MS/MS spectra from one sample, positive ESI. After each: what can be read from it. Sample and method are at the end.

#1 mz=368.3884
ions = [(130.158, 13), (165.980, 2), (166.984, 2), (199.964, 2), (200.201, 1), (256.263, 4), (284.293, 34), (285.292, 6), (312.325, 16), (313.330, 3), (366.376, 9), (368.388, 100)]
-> Ion C24H50NO+, likely [M+H]+ of C24H49NO; structure open. Class: Fatty Acyls. Observed at 9.3 min.
Assigned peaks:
m/z 130.158 C8H20N+
m/z 200.201 C12H26NO+
m/z 256.263 C16H34NO+
m/z 284.293 C18H38NO+ loss of C6H12
m/z 312.325 C20H42NO+ loss of C4H8
m/z 368.388 C24H50NO+ precursor

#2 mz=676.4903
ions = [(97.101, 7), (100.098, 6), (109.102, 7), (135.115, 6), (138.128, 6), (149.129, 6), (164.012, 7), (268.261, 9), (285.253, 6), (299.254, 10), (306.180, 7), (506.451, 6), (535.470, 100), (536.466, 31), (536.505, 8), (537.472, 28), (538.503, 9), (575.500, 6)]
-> [M+H]+ of PE 31:1, C36H70NO8P (rule-based lipid annotation). Observed at 12.1 min.
Assigned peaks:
m/z 97.101 C7H13+
m/z 109.102 C8H13+
m/z 138.128 C9H16N+
m/z 268.261 C17H34NO+
m/z 535.470 C34H63O4+
m/z 536.466 C33H62NO4+
m/z 536.505 C34H66NO3+

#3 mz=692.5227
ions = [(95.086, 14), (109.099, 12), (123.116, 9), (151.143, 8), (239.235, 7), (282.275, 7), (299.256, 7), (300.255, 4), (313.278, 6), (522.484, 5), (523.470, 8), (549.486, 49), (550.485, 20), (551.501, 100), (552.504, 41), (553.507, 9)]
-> Fragments are those of a phosphatidylethanolamine. Mass fits PE 32:0, C37H74NO8P, as [M+H]+. Observed at 12.2 min.
Assigned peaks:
m/z 95.086 C7H11+
m/z 123.116 C9H15+
m/z 239.235 C16H31O+
m/z 299.256 C18H35O3+
m/z 300.255 C17H34NO3+
m/z 522.484 C33H64NO3+
m/z 523.470 C33H63O4+
m/z 549.486 C35H65O4+
m/z 550.485 C34H64NO4+
m/z 551.501 C35H67O4+

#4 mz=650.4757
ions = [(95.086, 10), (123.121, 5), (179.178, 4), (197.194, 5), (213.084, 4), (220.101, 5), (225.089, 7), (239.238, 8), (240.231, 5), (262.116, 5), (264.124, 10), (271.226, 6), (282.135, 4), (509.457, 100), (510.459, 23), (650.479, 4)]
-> PE 29:0, C34H68NO8P, [M+H]+; phosphatidylethanolamine by its class-specific fragments. Observed at 9.5 min.
Assigned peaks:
m/z 95.086 C7H11+
m/z 239.238 C16H31O+
m/z 240.231 C15H30NO+
m/z 264.124 C14H18NO4+
m/z 271.226 C16H31O3+
m/z 282.135 C14H20NO5+
m/z 509.457 C32H61O4+
m/z 650.479 C34H69NO8P+ precursor

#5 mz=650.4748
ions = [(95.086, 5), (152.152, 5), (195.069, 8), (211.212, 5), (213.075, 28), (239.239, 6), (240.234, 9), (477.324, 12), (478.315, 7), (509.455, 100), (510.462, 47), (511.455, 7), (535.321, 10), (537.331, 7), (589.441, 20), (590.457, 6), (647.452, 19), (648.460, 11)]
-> PE 29:0, C34H68NO8P, [M+H]+; phosphatidylethanolamine by its class-specific fragments. Observed at 9.4 min.
Assigned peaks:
m/z 95.086 C7H11+
m/z 213.075 C10H13O5+
m/z 240.234 C15H30NO+
m/z 509.455 C32H61O4+
m/z 590.457 C32H65NO6P+ loss of C2H4O2

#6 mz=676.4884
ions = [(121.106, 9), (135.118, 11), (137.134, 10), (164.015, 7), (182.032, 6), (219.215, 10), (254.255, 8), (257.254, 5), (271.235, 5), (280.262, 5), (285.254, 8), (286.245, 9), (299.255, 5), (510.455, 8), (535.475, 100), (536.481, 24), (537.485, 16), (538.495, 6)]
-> [M+H]+ of PE 31:1, C36H70NO8P (rule-based lipid annotation). Observed at 12.2 min.
Assigned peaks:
m/z 280.262 C18H34NO+
m/z 535.475 C34H63O4+
m/z 537.485 C34H65O4+

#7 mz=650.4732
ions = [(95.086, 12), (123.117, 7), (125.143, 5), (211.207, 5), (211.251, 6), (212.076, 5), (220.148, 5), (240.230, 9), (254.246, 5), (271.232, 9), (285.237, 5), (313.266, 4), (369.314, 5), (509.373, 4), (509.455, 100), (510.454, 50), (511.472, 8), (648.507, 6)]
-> Level 3: PE 29:0 | C34H68NO8P | [M+H]+. Observed at 12.2 min.
Assigned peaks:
m/z 95.086 C7H11+
m/z 123.117 C9H15+
m/z 240.230 C15H30NO+
m/z 254.246 C16H32NO+
m/z 509.455 C32H61O4+
m/z 510.454 C31H60NO4+
m/z 511.472 C32H63O4+

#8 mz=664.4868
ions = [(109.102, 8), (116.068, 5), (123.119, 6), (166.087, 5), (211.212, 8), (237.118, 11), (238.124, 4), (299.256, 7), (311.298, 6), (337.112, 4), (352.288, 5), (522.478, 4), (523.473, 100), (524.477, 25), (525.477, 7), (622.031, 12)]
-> [M+H]+ of PE 30:0, C35H70NO8P (rule-based lipid annotation). Observed at 7.3 min.
Assigned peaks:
m/z 109.102 C8H13+
m/z 166.087 C9H12NO2+
m/z 299.256 C18H35O3+
m/z 523.473 C33H63O4+

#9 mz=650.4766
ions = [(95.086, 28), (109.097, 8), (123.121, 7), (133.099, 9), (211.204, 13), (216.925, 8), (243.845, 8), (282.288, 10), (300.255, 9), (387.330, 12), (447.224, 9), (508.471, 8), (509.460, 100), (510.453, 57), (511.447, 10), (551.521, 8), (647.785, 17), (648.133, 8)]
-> Fragments are those of a phosphatidylethanolamine. Mass fits PE 29:0, C34H68NO8P, as [M+H]+. Only the total of carbons and double bonds is known. Observed at 12.2 min.
Assigned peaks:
m/z 95.086 C7H11+
m/z 211.204 C14H27O+
m/z 300.255 C17H34NO3+
m/z 508.471 C32H62NO3+
m/z 509.460 C32H61O4+
m/z 510.453 C31H60NO4+

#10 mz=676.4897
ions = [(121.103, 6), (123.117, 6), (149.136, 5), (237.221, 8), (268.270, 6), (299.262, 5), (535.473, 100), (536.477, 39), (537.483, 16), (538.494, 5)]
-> [M+H]+ of PE 31:1, C36H70NO8P (rule-based lipid annotation). Sum composition; the individual chains are not resolved. Observed at 9.3 min.
Assigned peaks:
m/z 123.117 C9H15+
m/z 237.221 C16H29O+
m/z 535.473 C34H63O4+

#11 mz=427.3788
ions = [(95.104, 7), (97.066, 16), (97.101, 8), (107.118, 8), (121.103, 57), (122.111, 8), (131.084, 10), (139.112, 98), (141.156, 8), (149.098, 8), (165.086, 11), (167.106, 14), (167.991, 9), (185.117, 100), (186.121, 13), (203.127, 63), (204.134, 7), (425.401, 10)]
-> Ion C26H51O4+, likely [M+H]+ of C26H50O4; structure open. Observed at 9.2 min.
Assigned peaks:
m/z 97.101 C7H13+
m/z 131.084 C10H11+
m/z 139.112 C9H15O+
m/z 167.106 C10H15O2+
m/z 185.117 C10H17O3+
m/z 203.127 C10H19O4+
Structure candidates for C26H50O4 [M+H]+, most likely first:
bis (2ethylhexyl) sebacate, CCCCC(CC)COC(=O)CCCCCCCCC(=O)OCC(CC)CCCC, p=0.23
Dioctyl sebacate, CCCCCCCCOC(=O)CCCCCCCCC(=O)OCCCCCCCC, p=0.09
10-O-(2-ethylhexyl) 1-O-octyl decanedioate, CCCCCCCCOC(=O)CCCCCCCCC(=O)OCC(CC)CCCC, p=0.05
bis(6-methylheptyl) decanedioate, CC(C)CCCCCOC(=O)CCCCCCCCC(=O)OCCCCCC(C)C, p=0.04
none of these, p=0.59

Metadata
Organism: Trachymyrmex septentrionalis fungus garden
Mass spectrometer: maXis
Preparation in this study: Fungus gardens extracted with dichloromethane:methanol 2:1; UltiMate 3000 UPLC, Kinetex C18 1.7 um 50x2.1 mm column, maXis Q-TOF, ESI positive.
Latitude and longitude as deposited: 33.01 N, 81.90 W
Material: fungus garden
Method: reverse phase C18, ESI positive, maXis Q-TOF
Extract: dichloromethane-methanol 2:1
Data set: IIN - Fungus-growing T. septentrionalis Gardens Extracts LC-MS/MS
Keywords: Trachymyrmex septentrionalis, Fungus-growing ants
